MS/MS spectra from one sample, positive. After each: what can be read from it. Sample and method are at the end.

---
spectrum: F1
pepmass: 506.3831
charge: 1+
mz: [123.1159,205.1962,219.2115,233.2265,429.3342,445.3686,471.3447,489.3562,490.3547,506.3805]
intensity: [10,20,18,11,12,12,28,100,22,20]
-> Composition C30H52NO5+; not identified further. Eluted at 10.7 min.
Peaks:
506.3805 C30H52NO5+ precursor
490.3547 C29H48NO5+ (loss of CH4)
489.3562 C30H49O5+ (loss of NH3)
471.3447 C30H47O4+ (loss of H2O + NH3)
445.3686 C29H49O3+ (loss of CH3NO2)
429.3342 C28H45O3+ (loss of C2H7NO2)
233.2265 C17H29+
219.2115 C16H27+
205.1962 C15H25+
123.1159 C9H15+

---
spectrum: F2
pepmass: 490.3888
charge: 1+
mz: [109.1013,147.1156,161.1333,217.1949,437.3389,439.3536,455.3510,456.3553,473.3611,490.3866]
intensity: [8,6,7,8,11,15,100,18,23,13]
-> Composition C30H52NO4+; not identified further. Eluted at 11.0 min.
Peaks:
490.3866 C30H52NO4+ precursor
473.3611 C30H49O4+ (loss of NH3)
455.3510 C30H47O3+ (loss of H2O + NH3)
437.3389 C30H45O2+ (loss of 2 H2O + NH3)
217.1949 C16H25+
161.1333 C12H17+
147.1156 C11H15+
109.1013 C8H13+

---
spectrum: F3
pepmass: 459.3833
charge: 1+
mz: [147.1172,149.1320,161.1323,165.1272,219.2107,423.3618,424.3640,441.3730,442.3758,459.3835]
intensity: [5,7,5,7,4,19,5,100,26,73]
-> Ion C30H51O3+, likely [M+H]+ of C30H50O3; structure open. Eluted at 10.6 min.
Peaks:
459.3835 C30H51O3+ precursor
441.3730 C30H49O2+ (loss of H2O)
423.3618 C30H47O+ (loss of 2 H2O)
219.2107 C16H27+
165.1272 C11H17O+
161.1323 C12H17+
149.1320 C11H17+
147.1172 C11H15+

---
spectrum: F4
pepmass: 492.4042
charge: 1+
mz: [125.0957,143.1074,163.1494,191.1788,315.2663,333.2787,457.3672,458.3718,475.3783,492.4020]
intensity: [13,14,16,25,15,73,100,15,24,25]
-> Composition C30H54NO4+; not identified further. Eluted at 10.2 min.
Peaks:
492.4020 C30H54NO4+ precursor
475.3783 C30H51O4+ (loss of NH3)
457.3672 C30H49O3+ (loss of H2O + NH3)
333.2787 C22H37O2+
315.2663 C22H35O+
191.1788 C14H23+
163.1494 C12H19+
143.1074 C8H15O2+
125.0957 C8H13O+

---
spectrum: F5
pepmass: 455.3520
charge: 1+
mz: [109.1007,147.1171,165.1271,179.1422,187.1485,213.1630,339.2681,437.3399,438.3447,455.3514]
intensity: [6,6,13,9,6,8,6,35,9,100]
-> Composition C30H47O3+; not identified further. Eluted at 10.2 min.
Peaks:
455.3514 C30H47O3+ precursor
437.3399 C30H45O2+ (loss of H2O)
339.2681 C24H35O+
213.1630 C16H21+
187.1485 C14H19+
179.1422 C12H19O+
165.1271 C11H17O+
147.1171 C11H15+
109.1007 C8H13+

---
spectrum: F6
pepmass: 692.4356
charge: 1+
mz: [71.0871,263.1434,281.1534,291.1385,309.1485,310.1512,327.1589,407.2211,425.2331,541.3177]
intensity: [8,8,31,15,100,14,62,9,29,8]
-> Ion C38H62NO10+, likely [M+NH4]+ of C38H58O10; structure open. Likely class: Prenol lipids. Eluted at 10.2 min.
Peaks:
425.2331 C19H37O10+
327.1589 C20H23O4+
309.1485 C20H21O3+
291.1385 C20H19O2+
281.1534 C19H21O2+
263.1434 C19H19O+
71.0871 C5H11+

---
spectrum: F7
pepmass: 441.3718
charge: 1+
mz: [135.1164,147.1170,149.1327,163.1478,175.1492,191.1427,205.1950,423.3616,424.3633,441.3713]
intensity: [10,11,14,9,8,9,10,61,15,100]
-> Composition C30H49O2+; not identified further. Possibly an in-source product of F3. Eluted at 10.6 min.
Peaks:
441.3713 C30H49O2+ precursor
423.3616 C30H47O+ (loss of H2O)
205.1950 C15H25+
191.1427 C13H19O+
175.1492 C13H19+
163.1478 C12H19+
149.1327 C11H17+
147.1170 C11H15+
135.1164 C10H15+

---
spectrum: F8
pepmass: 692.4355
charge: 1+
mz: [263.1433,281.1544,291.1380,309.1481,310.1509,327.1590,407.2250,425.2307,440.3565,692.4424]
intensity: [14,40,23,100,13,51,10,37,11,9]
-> Ion C38H62NO10+, likely [M+NH4]+ of C38H58O10; structure open. Likely class: Prenol lipids. Eluted at 10.2 min.
Peaks:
692.4424 C38H62NO10+ precursor
440.3565 C29H46NO2+
407.2250 C19H35O9+
327.1590 C20H23O4+
309.1481 C20H21O3+
291.1380 C20H19O2+
281.1544 C19H21O2+
263.1433 C19H19O+

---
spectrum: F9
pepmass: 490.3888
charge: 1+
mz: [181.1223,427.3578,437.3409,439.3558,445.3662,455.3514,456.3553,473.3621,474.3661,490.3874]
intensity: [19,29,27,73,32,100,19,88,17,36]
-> Tentative composition C30H52NO4+. Eluted at 10.5 min.
Peaks:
490.3874 C30H52NO4+ precursor
473.3621 C30H49O4+ (loss of NH3)
455.3514 C30H47O3+ (loss of H2O + NH3)
445.3662 C29H49O3+ (loss of CH3NO)
437.3409 C30H45O2+ (loss of 2 H2O + NH3)
427.3578 C29H47O2+ (loss of CH5NO2)
181.1223 C11H17O2+

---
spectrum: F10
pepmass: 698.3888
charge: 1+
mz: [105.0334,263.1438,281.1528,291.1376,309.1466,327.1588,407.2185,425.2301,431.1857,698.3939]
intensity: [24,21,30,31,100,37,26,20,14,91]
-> Ion C39H56NO10+, likely [M+NH4]+ of C39H52O10; structure open. Likely class: Prenol lipids. Eluted at 10.3 min.
Peaks:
698.3939 C39H56NO10+ precursor
431.1857 C20H31O10+
425.2301 C26H33O5+
407.2185 C26H31O4+
327.1588 C20H23O4+
309.1466 C20H21O3+
291.1376 C20H19O2+
281.1528 C19H21O2+
263.1438 C19H19O+
105.0334 C7H5O+

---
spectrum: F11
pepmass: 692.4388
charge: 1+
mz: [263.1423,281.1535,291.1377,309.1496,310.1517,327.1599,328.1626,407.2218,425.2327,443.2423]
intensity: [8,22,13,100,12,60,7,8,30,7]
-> Ion C38H62NO10+, likely [M+NH4]+ of C38H58O10; structure open. Likely class: Prenol lipids. Eluted at 10.3 min.
Peaks:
443.2423 C26H35O6+
425.2327 C19H37O10+
327.1599 C20H23O4+
309.1496 C20H21O3+
291.1377 C20H19O2+
281.1535 C19H21O2+
263.1423 C19H19O+

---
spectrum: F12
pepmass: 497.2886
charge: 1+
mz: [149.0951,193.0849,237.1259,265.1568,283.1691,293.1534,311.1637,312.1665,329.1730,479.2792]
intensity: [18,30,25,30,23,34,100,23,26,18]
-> Composition C30H41O6+; not identified further. Likely class: Prenol lipids. Eluted at 11.0 min.
Peaks:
479.2792 C30H39O5+ (loss of H2O)
329.1730 C20H25O4+
311.1637 C20H23O3+
293.1534 C20H21O2+
283.1691 C19H23O2+
265.1568 C19H21O+
237.1259 C17H17O+
193.0849 C11H13O3+
149.0951 C10H13O+

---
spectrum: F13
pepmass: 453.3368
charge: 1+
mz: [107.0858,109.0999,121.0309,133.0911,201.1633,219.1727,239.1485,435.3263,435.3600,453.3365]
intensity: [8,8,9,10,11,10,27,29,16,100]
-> Composition C30H45O3+; not identified further. Eluted at 10.4 min.
Peaks:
453.3365 C30H45O3+ precursor
435.3263 C30H43O2+ (loss of H2O)
219.1727 C15H23O+
201.1633 C15H21+
109.0999 C8H13+
107.0858 C8H11+

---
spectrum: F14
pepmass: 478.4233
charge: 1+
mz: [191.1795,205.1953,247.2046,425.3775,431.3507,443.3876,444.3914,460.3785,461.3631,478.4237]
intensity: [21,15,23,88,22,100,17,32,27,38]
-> Ion C30H56NO3+, likely [M+NH4]+ of C30H52O3; structure open. Eluted at 10.3 min.
Candidates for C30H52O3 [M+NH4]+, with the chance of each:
0.13 Cabraleadiol, CC(C)(O)C1CCC(C)(C2CCC3(C)C2CCC2C4(C)CCC(O)C(C)(C)C4CCC23C)O1
0.04 C=C(CCC(O)C(C)(C)O)C1CCC2(C)C1CCC1C3(C)CCC(O)C(C)(C)C3CCC12C
0.03 Protopanaxadiol, CC(C)=CCCC(C)(O)C1CCC2(C)C1C(O)CC1C3(C)CCC(O)C(C)(C)C3CCC12C
0.80 other
Peaks:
478.4237 C30H56NO3+ precursor
443.3876 C30H51O2+ (loss of H2O + NH3)
425.3775 C30H49O+ (loss of 2 H2O + NH3)
247.2046 C17H27O+
205.1953 C15H25+
191.1795 C14H23+

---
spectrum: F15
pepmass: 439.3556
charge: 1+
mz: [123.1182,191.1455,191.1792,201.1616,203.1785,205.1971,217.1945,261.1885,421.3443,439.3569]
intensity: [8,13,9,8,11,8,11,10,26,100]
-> Composition C30H47O2+; not identified further. Eluted at 11.1 min.
Peaks:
439.3569 C30H47O2+ precursor
421.3443 C30H45O+ (loss of H2O)
217.1945 C16H25+
205.1971 C15H25+
203.1785 C15H23+
201.1616 C15H21+
191.1792 C14H23+
123.1182 C9H15+

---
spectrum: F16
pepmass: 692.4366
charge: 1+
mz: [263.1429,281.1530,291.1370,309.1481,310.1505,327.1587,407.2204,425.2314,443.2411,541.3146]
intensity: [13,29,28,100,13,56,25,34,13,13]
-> Ion C38H62NO10+, likely [M+NH4]+ of C38H58O10; structure open. Likely class: Prenol lipids. Eluted at 11.0 min.
Peaks:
443.2411 C26H35O6+
327.1587 C20H23O4+
309.1481 C20H21O3+
291.1370 C20H19O2+
281.1530 C19H21O2+
263.1429 C19H19O+

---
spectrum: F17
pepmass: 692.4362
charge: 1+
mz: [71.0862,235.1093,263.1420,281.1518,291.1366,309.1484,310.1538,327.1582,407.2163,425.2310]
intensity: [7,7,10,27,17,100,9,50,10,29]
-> Ion C38H62NO10+, likely [M+NH4]+ of C38H58O10; structure open. Likely class: Prenol lipids. Eluted at 10.2 min.
Peaks:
327.1582 C20H23O4+
309.1484 C20H21O3+
291.1366 C20H19O2+
281.1518 C19H21O2+
263.1420 C19H19O+
235.1093 C17H15O+
71.0862 C5H11+

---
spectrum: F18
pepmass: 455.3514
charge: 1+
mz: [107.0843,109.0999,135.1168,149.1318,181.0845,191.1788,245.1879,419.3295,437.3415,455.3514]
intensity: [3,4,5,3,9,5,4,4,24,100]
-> Composition C30H47O3+; not identified further. Eluted at 10.7 min.
Candidates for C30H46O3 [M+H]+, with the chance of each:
0.06 Elemonic acid, CC(C)=CCCC(C(=O)O)C1CCC2(C)C3=C(CCC12C)C1(C)CCC(=O)C(C)(C)C1CC3
0.06 Anwuweizonic acid, CC(=CCCC(C)C1CCC2(C)C3=C(CCC12C)C1(C)CCC(=O)C(C)(C)C1CC3)C(=O)O
0.88 other
Peaks:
455.3514 C30H47O3+ precursor
437.3415 C30H45O2+ (loss of H2O)
419.3295 C30H43O+ (loss of 2 H2O)
245.1879 C17H25O+
191.1788 C14H23+
181.0845 C10H13O3+
149.1318 C11H17+
135.1168 C10H15+
109.0999 C8H13+
107.0843 C8H11+

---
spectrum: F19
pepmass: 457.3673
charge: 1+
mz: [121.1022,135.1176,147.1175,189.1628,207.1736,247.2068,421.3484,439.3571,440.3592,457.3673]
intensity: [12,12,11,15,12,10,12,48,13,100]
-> Composition C30H49O3+; not identified further. Eluted at 10.3 min.
Peaks:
457.3673 C30H49O3+ precursor
439.3571 C30H47O2+ (loss of H2O)
421.3484 C30H45O+ (loss of 2 H2O)
247.2068 C17H27O+
207.1736 C14H23O+
189.1628 C14H21+
147.1175 C11H15+
135.1176 C10H15+

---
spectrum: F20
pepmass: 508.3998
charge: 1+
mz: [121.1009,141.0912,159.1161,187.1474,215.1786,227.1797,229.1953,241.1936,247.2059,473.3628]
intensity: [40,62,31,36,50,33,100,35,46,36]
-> Ion C30H54NO5+, likely [M+NH4]+ of C30H50O5; structure open. Eluted at 10.5 min.
Peaks:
473.3628 C30H49O4+ (loss of H2O + NH3)
247.2059 C17H27O+
241.1936 C18H25+
229.1953 C17H25+
227.1797 C17H23+
215.1786 C16H23+
187.1474 C14H19+
159.1161 C12H15+
141.0912 C8H13O2+

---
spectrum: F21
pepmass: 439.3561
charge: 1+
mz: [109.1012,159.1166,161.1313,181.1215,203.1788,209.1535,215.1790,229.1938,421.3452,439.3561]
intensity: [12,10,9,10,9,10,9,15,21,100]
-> Composition C30H47O2+; not identified further. Eluted at 10.5 min.
Peaks:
439.3561 C30H47O2+ precursor
421.3452 C30H45O+ (loss of H2O)
229.1938 C17H25+
215.1790 C16H23+
209.1535 C13H21O2+
203.1788 C15H23+
181.1215 C11H17O2+
161.1313 C12H17+
159.1166 C12H15+
109.1012 C8H13+

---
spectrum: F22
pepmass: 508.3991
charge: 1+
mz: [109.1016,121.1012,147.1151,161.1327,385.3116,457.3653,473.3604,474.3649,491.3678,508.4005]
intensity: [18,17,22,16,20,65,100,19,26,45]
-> Ion C30H54NO5+, likely [M+NH4]+ of C30H50O5; structure open. Eluted at 10.2 min.
Peaks:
508.4005 C30H54NO5+ precursor
491.3678 C30H51O5+ (loss of NH3)
473.3604 C30H49O4+ (loss of H2O + NH3)
161.1327 C12H17+
147.1151 C11H15+
109.1016 C8H13+

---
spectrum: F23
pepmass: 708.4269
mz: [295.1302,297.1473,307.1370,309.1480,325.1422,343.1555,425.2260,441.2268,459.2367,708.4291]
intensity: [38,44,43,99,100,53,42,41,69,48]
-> No confident match or formula. Eluted at 10.7 min.

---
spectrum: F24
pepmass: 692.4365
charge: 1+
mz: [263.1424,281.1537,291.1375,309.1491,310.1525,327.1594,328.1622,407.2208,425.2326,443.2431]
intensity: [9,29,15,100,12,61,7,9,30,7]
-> Ion C38H62NO10+, likely [M+NH4]+ of C38H58O10; structure open. Likely class: Prenol lipids. Eluted at 10.2 min.
Peaks:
443.2431 C26H35O6+
425.2326 C19H37O10+
327.1594 C20H23O4+
309.1491 C20H21O3+
291.1375 C20H19O2+
281.1537 C19H21O2+
263.1424 C19H19O+

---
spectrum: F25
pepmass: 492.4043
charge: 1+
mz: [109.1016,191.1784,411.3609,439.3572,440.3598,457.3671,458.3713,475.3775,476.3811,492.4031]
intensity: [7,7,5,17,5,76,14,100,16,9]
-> Composition C30H54NO4+; not identified further. Eluted at 10.8 min.
Peaks:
492.4031 C30H54NO4+ precursor
475.3775 C30H51O4+ (loss of NH3)
457.3671 C30H49O3+ (loss of H2O + NH3)
439.3572 C30H47O2+ (loss of 2 H2O + NH3)
411.3609 C29H47O+ (loss of CH7NO3)
191.1784 C14H23+
109.1016 C8H13+

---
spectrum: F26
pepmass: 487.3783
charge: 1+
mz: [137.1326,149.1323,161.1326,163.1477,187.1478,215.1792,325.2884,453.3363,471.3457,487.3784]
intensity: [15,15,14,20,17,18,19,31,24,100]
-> Composition C31H51O4+; not identified further. Eluted at 10.4 min.
Peaks:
487.3784 C31H51O4+ precursor
471.3457 C30H47O4+ (loss of CH4)
453.3363 C30H45O3+ (loss of CH6O)
325.2884 C24H37+
215.1792 C16H23+
187.1478 C14H19+
163.1477 C12H19+
161.1326 C12H17+
149.1323 C11H17+
137.1326 C10H17+

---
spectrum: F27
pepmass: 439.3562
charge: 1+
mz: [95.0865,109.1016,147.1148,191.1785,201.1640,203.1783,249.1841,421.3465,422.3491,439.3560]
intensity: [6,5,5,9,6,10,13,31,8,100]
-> Composition C30H47O2+; not identified further. Likely class: Prenol lipids. Eluted at 10.1 min.
Peaks:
439.3560 C30H47O2+ precursor
421.3465 C30H45O+ (loss of H2O)
249.1841 C16H25O2+
203.1783 C15H23+
201.1640 C15H21+
191.1785 C14H23+
147.1148 C11H15+
109.1016 C8H13+
95.0865 C7H11+

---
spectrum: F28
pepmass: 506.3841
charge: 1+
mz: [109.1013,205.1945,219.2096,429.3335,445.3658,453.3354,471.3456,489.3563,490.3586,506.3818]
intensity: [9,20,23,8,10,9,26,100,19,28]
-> Ion C30H52NO5+, likely [M+NH4]+ of C30H48O5; structure open. Eluted at 10.8 min.
Peaks:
506.3818 C30H52NO5+ precursor
489.3563 C30H49O5+ (loss of NH3)
471.3456 C30H47O4+ (loss of H2O + NH3)
453.3354 C30H45O3+ (loss of 2 H2O + NH3)
445.3658 C29H49O3+ (loss of CH3NO2)
429.3335 C28H45O3+ (loss of C2H7NO2)
219.2096 C16H27+
205.1945 C15H25+
109.1013 C8H13+

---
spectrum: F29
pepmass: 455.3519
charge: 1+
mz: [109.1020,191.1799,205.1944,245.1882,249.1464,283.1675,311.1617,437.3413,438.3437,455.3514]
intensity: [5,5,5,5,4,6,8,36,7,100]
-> Composition C30H47O3+; not identified further. Eluted at 10.8 min.
Peaks:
455.3514 C30H47O3+ precursor
437.3413 C30H45O2+ (loss of H2O)
283.1675 C19H23O2+
249.1464 C15H21O3+
245.1882 C17H25O+
205.1944 C15H25+
191.1799 C14H23+
109.1020 C8H13+

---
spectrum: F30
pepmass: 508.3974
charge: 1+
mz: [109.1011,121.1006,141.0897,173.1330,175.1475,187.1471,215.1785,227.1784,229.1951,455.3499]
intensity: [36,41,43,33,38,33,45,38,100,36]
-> Ion C30H54NO5+, likely [M+NH4]+ of C30H50O5; structure open. Eluted at 10.5 min.
Peaks:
455.3499 C30H47O3+ (loss of 2 H2O + NH3)
229.1951 C17H25+
227.1784 C17H23+
215.1785 C16H23+
187.1471 C14H19+
175.1475 C13H19+
173.1330 C13H17+
141.0897 C8H13O2+
109.1011 C8H13+

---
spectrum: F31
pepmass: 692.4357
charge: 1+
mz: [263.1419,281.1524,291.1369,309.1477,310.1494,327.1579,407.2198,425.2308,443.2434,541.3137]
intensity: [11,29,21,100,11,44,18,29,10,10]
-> Ion C38H62NO10+, likely [M+NH4]+ of C38H58O10; structure open. Likely class: Prenol lipids. Eluted at 10.9 min.
Peaks:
443.2434 C26H35O6+
327.1579 C20H23O4+
309.1477 C20H21O3+
291.1369 C20H19O2+
281.1524 C19H21O2+
263.1419 C19H19O+

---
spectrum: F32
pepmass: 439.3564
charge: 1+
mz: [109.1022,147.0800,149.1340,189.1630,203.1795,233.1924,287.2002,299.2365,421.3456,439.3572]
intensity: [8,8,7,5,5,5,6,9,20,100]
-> Composition C30H47O2+; not identified further. Eluted at 10.3 min.
Peaks:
439.3572 C30H47O2+ precursor
421.3456 C30H45O+ (loss of H2O)
299.2365 C21H31O+
287.2002 C19H27O2+
203.1795 C15H23+
189.1630 C14H21+
149.1340 C11H17+
147.0800 C10H11O+
109.1022 C8H13+

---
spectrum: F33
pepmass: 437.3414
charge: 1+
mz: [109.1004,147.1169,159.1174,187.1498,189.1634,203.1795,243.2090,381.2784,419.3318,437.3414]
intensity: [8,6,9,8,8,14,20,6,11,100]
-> Tentative composition C30H45O2+. Eluted at 10.6 min.
Peaks:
437.3414 C30H45O2+ precursor
419.3318 C30H43O+ (loss of H2O)
381.2784 C26H37O2+ (loss of C4H8)
243.2090 C18H27+
203.1795 C15H23+
189.1634 C14H21+
187.1498 C14H19+
159.1174 C12H15+
147.1169 C11H15+
109.1004 C8H13+

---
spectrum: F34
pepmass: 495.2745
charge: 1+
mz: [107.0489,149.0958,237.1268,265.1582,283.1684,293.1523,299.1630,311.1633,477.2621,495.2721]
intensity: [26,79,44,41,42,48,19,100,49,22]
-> Composition C30H39O6+; not identified further. Likely class: Prenol lipids. Eluted at 10.8 min.
Peaks:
495.2721 C30H39O6+ precursor
477.2621 C30H37O5+ (loss of H2O)
311.1633 C20H23O3+
299.1630 C19H23O3+
293.1523 C20H21O2+
283.1684 C19H23O2+
265.1582 C19H21O+
237.1268 C17H17O+
149.0958 C10H13O+
107.0489 C7H7O+

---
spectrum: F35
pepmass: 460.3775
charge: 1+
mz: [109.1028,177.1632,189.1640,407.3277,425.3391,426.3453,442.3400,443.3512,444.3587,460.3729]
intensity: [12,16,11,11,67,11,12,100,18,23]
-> Ion C29H50NO3+, likely [M+NH4]+ of C29H46O3; structure open. Eluted at 10.1 min.
Peaks:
460.3729 C29H50NO3+ precursor
443.3512 C29H47O3+ (loss of NH3)
425.3391 C29H45O2+ (loss of H2O + NH3)
407.3277 C29H43O+ (loss of 2 H2O + NH3)
189.1640 C14H21+
177.1632 C13H21+
109.1028 C8H13+

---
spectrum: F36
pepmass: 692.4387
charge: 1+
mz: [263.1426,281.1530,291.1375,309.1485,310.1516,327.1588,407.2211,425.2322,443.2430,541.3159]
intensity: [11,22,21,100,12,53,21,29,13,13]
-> Ion C38H62NO10+, likely [M+NH4]+ of C38H58O10; structure open. Likely class: Prenol lipids. Eluted at 11.0 min.
Peaks:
443.2430 C26H35O6+
425.2322 C19H37O10+
327.1588 C20H23O4+
309.1485 C20H21O3+
291.1375 C20H19O2+
281.1530 C19H21O2+
263.1426 C19H19O+

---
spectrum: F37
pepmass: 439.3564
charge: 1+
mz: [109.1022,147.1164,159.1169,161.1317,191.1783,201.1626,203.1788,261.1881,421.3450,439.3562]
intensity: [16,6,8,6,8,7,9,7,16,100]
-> Composition C30H47O2+; not identified further. Eluted at 10.9 min.
Peaks:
439.3562 C30H47O2+ precursor
421.3450 C30H45O+ (loss of H2O)
203.1788 C15H23+
201.1626 C15H21+
191.1783 C14H23+
161.1317 C12H17+
159.1169 C12H15+
147.1164 C11H15+
109.1022 C8H13+

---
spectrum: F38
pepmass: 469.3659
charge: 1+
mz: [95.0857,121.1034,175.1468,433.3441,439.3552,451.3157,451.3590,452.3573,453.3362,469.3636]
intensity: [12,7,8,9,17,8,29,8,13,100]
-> Composition C29H50NaO3+; not identified further. Likely class: Steroids and steroid derivatives. This ion alone may not settle the call. Eluted at 11.0 min.
Peaks:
469.3636 C29H50NaO3+ precursor
453.3362 C28H46NaO3+ (loss of CH4)
451.3590 C29H48NaO2+ (loss of H2O)
439.3552 C28H48NaO2+ (loss of CH2O)
95.0857 C7H11+

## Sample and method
Organism: Euphorbia cyparissias
MS platform: Maxis II q-TOF
Study design: Untargeted LC-MS/MS profiling of various Euphorbia species and plant parts (stems, trunks, pools) with QC and solvent blank runs. The design compares species, with no intervention.
Preparation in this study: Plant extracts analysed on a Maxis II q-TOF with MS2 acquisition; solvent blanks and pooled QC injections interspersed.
Dataset: Various plant parts
Accession: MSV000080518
